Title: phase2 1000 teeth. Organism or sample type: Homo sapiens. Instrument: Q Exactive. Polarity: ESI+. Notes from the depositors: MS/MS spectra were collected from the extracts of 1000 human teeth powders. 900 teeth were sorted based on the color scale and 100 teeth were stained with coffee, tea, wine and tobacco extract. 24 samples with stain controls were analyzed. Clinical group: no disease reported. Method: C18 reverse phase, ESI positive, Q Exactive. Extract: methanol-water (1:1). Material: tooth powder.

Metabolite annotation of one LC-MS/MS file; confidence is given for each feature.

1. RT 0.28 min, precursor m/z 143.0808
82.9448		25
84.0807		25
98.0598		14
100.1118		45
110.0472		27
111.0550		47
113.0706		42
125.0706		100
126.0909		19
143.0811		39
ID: Ion C6H11N2O2+, likely [M+H]+ of C6H10N2O2; structure open. Confidence 0.96.
Assigned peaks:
84.0807: C5H10N+
98.0598: C5H8NO+
110.0472: C5H6N2O+•
111.0550: C5H7N2O+
113.0706: C5H9N2O+
125.0706: C6H9N2O+
143.0811: C6H11N2O2+ precursor

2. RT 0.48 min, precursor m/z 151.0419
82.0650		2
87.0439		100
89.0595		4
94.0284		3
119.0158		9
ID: Ion C5H11O3S+, likely [M+H]+ of C5H10O3S; structure open. Confidence 0.96.
Assigned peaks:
87.0439: C4H7O2+
119.0158: C4H7O2S+

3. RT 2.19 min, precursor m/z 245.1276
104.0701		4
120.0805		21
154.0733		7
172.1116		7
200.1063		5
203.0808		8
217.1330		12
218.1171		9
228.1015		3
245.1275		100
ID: Ion formula C14H17N2O2+; adduct and structure open. Class: Carboxylic acids and derivatives. Confidence 1.00.
Assigned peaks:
104.0701: C4H10NO2+
120.0805: C8H10N+
154.0733: C7H10N2O2+•
172.1116: C12H14N+
200.1063: C13H14NO+
203.0808: C11H11N2O2+
217.1330: C13H17N2O+
218.1171: C13H16NO2+
228.1015: C14H14NO2+
245.1275: C14H17N2O2+ precursor

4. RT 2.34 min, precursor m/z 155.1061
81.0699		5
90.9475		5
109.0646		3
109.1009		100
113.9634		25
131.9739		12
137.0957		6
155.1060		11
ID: Ion C9H15O2+, likely [M+H]+ of C9H14O2; structure open. Confidence 0.95.
Assigned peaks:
81.0699: C6H9+
109.1009: C8H13+
137.0957: C9H13O+
155.1060: C9H15O2+ precursor

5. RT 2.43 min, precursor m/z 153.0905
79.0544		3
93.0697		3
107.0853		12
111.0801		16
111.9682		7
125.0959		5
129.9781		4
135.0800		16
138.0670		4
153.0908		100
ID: Ion formula C9H13O2+; adduct and structure open. Confidence 0.94.
Assigned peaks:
79.0544: C6H7+
93.0697: C7H9+
107.0853: C8H11+
111.0801: C7H11O+
125.0959: C8H13O+
135.0800: C9H11O+
138.0670: C8H10O2+•
153.0908: C9H13O2+ precursor

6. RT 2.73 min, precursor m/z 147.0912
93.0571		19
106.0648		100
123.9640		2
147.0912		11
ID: Ion formula C9H11N2+; adduct and structure open. Confidence 1.00.
Assigned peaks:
93.0571: C6H7N+•
106.0648: C7H8N+
147.0912: C9H11N2+ precursor

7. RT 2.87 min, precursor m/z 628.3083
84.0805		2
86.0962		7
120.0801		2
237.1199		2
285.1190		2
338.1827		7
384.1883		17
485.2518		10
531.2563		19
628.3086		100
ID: Ion C33H43N5NaO6+, likely [M+Na]+ of C33H43N5O6; structure open. Confidence 0.97.
Ranked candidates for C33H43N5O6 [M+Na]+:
CC(C)C(N)C(=O)N1CCCC1C(=O)NC(Cc1ccccc1)C(=O)NC(Cc1ccccc1)C(=O)N1CCCC1C(=O)O (in silico) 0.15
CC=C(NC(=O)C(N)C(C)CC)C(=O)NC(Cc1ccccc1)C(=O)NC(Cc1ccccc1)C(=O)N1CCCC1C(=O)O (in silico) 0.03
not listed 0.82
Assigned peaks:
84.0805: C5H10N+
86.0962: C5H12N+
120.0801: C8H10N+
237.1199: C10H18N2NaO3+
531.2563: C28H36N4NaO5+
628.3086: C33H43N5NaO6+ precursor

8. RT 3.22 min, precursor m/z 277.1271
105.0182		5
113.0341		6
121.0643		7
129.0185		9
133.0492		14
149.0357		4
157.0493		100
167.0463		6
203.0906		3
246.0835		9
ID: Level 2: Triethyl citrate | C12H20O7 | [M+H]+ | CCOC(=O)CC(O)(CC(=O)OCC)C(=O)OCC. Class: Carboxylic acids and derivatives.
Assigned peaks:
105.0182: C3H5O4+
129.0185: C5H5O4+
133.0492: C5H9O4+
157.0493: C7H9O4+
203.0906: C9H15O5+

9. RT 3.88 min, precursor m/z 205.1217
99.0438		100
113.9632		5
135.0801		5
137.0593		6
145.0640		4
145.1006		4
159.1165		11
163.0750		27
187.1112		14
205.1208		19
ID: Ion formula C13H17O2+; adduct and structure open. Confidence 1.00.
Assigned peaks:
99.0438: C5H7O2+
135.0801: C9H11O+
137.0593: C8H9O2+
145.1006: C11H13+
159.1165: C12H15+
163.0750: C10H11O2+
187.1112: C13H15O+
205.1208: C13H17O2+ precursor

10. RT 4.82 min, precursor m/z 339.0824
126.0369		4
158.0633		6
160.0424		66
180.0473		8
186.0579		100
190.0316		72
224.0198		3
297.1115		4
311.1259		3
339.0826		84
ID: Tentative: Pyochelin Methyl Ester (C15H18N2O3S2, [M+H]+), COC(=O)C1CSC(C2CSC(c3ccccc3O)=N2)N1C, or a close isomer. Belongs to Organic acids and derivatives / Carboxylic acids and derivatives.
Assigned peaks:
126.0369: C6H8NS+
158.0633: C7H12NOS+
160.0424: C6H10NO2S+
180.0473: C9H10NOS+
186.0579: C8H12NO2S+
190.0316: C10H8NOS+
339.0826: C15H19N2O3S2+ precursor

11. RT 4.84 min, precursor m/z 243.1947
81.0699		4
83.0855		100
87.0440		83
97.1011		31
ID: Ion formula C14H27O3+; adduct and structure open. Confidence 1.00.
Assigned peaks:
81.0699: C6H9+
83.0855: C6H11+
87.0440: C4H7O2+
97.1011: C7H13+

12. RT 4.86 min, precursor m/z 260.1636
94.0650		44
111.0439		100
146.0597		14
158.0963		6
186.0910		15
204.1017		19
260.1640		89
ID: Ion C16H22NO2+, likely [M+H]+ of C16H21NO2; structure open. Class: Benzene and substituted derivatives. Confidence 0.88.
Assigned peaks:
94.0650: C6H8N+
111.0439: C6H7O2+
146.0597: C9H8NO+
158.0963: C11H12N+
186.0910: C12H12NO+
204.1017: C12H14NO2+
260.1640: C16H22NO2+ precursor
